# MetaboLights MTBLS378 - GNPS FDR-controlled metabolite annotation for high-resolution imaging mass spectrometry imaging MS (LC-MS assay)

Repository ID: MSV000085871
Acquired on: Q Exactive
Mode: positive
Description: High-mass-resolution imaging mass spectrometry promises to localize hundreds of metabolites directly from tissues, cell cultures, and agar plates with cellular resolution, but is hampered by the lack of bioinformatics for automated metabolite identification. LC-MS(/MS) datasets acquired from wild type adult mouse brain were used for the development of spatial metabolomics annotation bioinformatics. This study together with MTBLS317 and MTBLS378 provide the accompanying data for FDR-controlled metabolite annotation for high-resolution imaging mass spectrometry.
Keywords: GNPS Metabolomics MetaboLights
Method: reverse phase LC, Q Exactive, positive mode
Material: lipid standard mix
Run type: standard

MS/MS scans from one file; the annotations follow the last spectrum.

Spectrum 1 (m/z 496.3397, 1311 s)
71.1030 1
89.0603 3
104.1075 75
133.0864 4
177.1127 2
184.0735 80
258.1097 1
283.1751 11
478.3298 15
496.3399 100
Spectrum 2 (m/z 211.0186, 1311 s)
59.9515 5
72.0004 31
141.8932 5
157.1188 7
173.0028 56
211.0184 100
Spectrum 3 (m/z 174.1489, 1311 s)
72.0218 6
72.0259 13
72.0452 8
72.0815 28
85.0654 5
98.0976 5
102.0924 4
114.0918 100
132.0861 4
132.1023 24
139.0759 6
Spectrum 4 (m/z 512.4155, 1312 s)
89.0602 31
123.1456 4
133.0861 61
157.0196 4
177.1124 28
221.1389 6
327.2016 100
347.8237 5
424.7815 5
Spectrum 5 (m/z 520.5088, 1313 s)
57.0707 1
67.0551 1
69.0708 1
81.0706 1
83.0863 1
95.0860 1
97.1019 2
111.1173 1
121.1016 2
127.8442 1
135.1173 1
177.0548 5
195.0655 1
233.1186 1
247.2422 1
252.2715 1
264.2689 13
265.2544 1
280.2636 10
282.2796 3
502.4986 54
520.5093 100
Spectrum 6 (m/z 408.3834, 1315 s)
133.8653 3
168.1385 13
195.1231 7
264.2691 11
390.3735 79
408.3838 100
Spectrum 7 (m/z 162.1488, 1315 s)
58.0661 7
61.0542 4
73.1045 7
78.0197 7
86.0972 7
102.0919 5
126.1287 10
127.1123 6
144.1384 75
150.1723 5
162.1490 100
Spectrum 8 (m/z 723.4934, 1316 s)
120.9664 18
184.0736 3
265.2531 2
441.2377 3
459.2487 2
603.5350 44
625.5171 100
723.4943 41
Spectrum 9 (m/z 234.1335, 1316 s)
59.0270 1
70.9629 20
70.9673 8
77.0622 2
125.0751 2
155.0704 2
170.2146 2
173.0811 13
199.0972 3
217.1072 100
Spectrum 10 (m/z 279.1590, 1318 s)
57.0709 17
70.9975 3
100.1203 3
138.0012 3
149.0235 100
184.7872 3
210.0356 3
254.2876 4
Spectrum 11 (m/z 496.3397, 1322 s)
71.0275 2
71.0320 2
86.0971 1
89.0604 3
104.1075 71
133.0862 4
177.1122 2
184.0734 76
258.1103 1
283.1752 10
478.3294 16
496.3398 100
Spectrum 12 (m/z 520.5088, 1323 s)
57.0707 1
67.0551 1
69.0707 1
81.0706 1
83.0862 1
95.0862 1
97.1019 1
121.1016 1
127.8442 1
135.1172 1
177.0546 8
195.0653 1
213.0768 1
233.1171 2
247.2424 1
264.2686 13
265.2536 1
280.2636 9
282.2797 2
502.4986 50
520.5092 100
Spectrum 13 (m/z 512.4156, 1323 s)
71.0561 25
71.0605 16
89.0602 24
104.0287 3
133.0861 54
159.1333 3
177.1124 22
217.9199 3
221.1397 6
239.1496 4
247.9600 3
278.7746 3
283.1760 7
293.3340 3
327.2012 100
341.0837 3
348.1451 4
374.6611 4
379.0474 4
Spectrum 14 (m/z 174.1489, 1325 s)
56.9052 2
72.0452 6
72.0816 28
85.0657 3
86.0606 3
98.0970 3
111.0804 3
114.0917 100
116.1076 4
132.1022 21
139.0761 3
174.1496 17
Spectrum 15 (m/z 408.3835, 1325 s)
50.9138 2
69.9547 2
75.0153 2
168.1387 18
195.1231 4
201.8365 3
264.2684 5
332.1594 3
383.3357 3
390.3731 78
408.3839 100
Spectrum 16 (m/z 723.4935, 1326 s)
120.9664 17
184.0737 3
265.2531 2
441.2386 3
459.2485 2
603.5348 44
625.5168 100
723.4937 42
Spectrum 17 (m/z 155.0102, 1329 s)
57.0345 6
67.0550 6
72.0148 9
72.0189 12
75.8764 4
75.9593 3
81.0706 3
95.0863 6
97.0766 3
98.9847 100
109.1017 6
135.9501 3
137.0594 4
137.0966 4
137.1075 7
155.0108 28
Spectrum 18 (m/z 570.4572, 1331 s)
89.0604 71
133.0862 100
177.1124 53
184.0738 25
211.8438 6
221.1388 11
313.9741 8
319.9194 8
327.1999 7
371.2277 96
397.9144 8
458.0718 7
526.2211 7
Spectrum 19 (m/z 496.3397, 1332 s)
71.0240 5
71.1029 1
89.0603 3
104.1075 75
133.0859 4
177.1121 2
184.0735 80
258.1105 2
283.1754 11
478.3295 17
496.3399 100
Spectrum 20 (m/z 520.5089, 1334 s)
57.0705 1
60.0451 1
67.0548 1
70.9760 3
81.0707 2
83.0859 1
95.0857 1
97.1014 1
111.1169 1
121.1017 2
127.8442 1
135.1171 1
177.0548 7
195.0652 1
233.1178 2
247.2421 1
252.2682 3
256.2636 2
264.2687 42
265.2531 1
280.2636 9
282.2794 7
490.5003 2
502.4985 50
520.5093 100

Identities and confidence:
1 (496.3397): Lipid: LPC 16:0 (C24H50NO7P, [M+H]+).
2 (211.0186): Formula C5H5ClF2N4O ([M+H]+), rings plus double bonds: 4. No structure assigned.
3 (174.1489): Ion C9H20NO2+, likely [M+H]+ of C9H19NO2; structure open.
Ranked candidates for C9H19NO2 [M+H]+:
  CC(=O)CC(C)NC(C)(C)CO (in silico): 14%
  none of these: 86%
4 (512.4155): Main product ions: 327.2016 C14H31O8+, 133.0861 C6H13O3+, 89.0602 C4H9O2+. Ion C26H58NO8+, likely [M+NH4]+ of C26H54O8; structure open. Confidence 0.95.
Ranked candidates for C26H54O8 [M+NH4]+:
  Dodecylheptaglycol, CCCCCCCCCCCCOCCOCCOCCOCCOCCOCCOCCO: 18%
  CCCCCCCCCCC(C)OCCOCCOCCOCCOCCOCCOCCO (in silico): 7%
  CCCCCCCC(CCCC)OCCOCCOCCOCCOCCOCCOCCO: 6%
  none of these: 69%
5 (520.5088): Fragment formulas: 502.4986 C34H64NO+, 280.2636 C18H34NO+, 264.2689 C18H34N+. The ion is C34H66NO2+. Confidence 1.00.
6 (408.3834): The ion is C26H50NO2+.
7 (162.1488): The ion is C8H20NO2+.
8 (723.4934): Ion C39H73NaO8P+, likely [M+Na]+ of C39H73O8P; structure open. Likely class: Glycerophospholipids.
9 (234.1335): Lactone G (AA-DEG), O=C1CCCCC(=O)OCCOCCO1 or a close isomer (C10H16O5, [M+NH4]+).
Ranked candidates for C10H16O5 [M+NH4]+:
  Lactone G (AA-DEG), O=C1CCCCC(=O)OCCOCCO1: 45%
  none of these: 55%
10 (279.1590): Ion C16H23O4+, likely [M+H]+ of C16H22O4; structure open. Likely class: Benzene and substituted derivatives.
Ranked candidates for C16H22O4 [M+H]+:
  Dibutyl phthalate, CCCCOC(=O)c1ccccc1C(=O)OCCCC: 30%
  Diisobutyl phthalate, CC(C)COC(=O)c1ccccc1C(=O)OCC(C)C: 15%
  MEHP, CCCCC(CC)COC(=O)c1ccccc1C(=O)O: 7%
  Octyl hydrogen phthalate, CCCCCCCCOC(=O)c1ccccc1C(=O)O: 3%
  none of these: 45%
11 (496.3397): Peaks explained: 478.3294 C24H49NO6P+, 104.1075 C5H14NO+. [M+H]+ of LPC 16:0, C24H50NO7P (rule-based lipid annotation).
12 (520.5088): The ion is C34H66NO2+.
13 (512.4156): Ion C26H58NO8+, likely [M+NH4]+ of C26H54O8; structure open. Likely class: Organooxygen compounds.
Ranked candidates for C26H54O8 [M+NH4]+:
  Dodecylheptaglycol, CCCCCCCCCCCCOCCOCCOCCOCCOCCOCCOCCO: 18%
  CCCCCCCCCCC(C)OCCOCCOCCOCCOCCOCCOCCO (in silico): 7%
  CCCCCCCC(CCCC)OCCOCCOCCOCCOCCOCCOCCO: 6%
  none of these: 69%
14 (174.1489): Peaks explained: 114.0917 C6H12NO+, 72.0816 C4H10N+. Ion C9H20NO2+, likely [M+H]+ of C9H19NO2; structure open. Confidence 0.97.
Ranked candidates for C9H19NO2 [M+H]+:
  CC(=O)CC(C)NC(C)(C)CO (in silico): 14%
  none of these: 86%
15 (408.3835): Fragment formulas: 390.3731 C26H48NO+, 264.2684 C18H34N+, 168.1387 C10H18NO+. The ion is C26H50NO2+. Confidence 0.99.
16 (723.4935): Ion C39H73NaO8P+, likely [M+Na]+ of C39H73O8P; structure open. Likely class: Glycerophospholipids.
17 (155.0102): The ion is C3H8O5P+. Possibly formed in the source. Confidence 0.99.
18 (570.4572): Ion C29H64NO9+, likely [M+NH4]+ of C29H60O9; structure open. Likely class: Organooxygen compounds.
Ranked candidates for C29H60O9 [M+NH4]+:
  CCCCCCCCCCCC(C)OCCOCCOCCOCCOCCOCCOCCOCCO: 26%
  CCCCCCCCCCCCCOCCOCCOCCOCCOCCOCCOCCOCCO: 14%
  CCCCCCCCCCC(CC)OCCOCCOCCOCCOCCOCCOCCOCCO (in silico): 4%
  CCCCCCC(CCCCCC)OCCOCCOCCOCCOCCOCCOCCOCCO (in silico): 3%
  none of these: 53%
19 (496.3397): lysophosphatidylcholine; LPC 16:0; C24H50NO7P; [M+H]+.
20 (520.5089): The ion is C34H66NO2+. Likely class: Sphingolipids. Confidence 1.00.
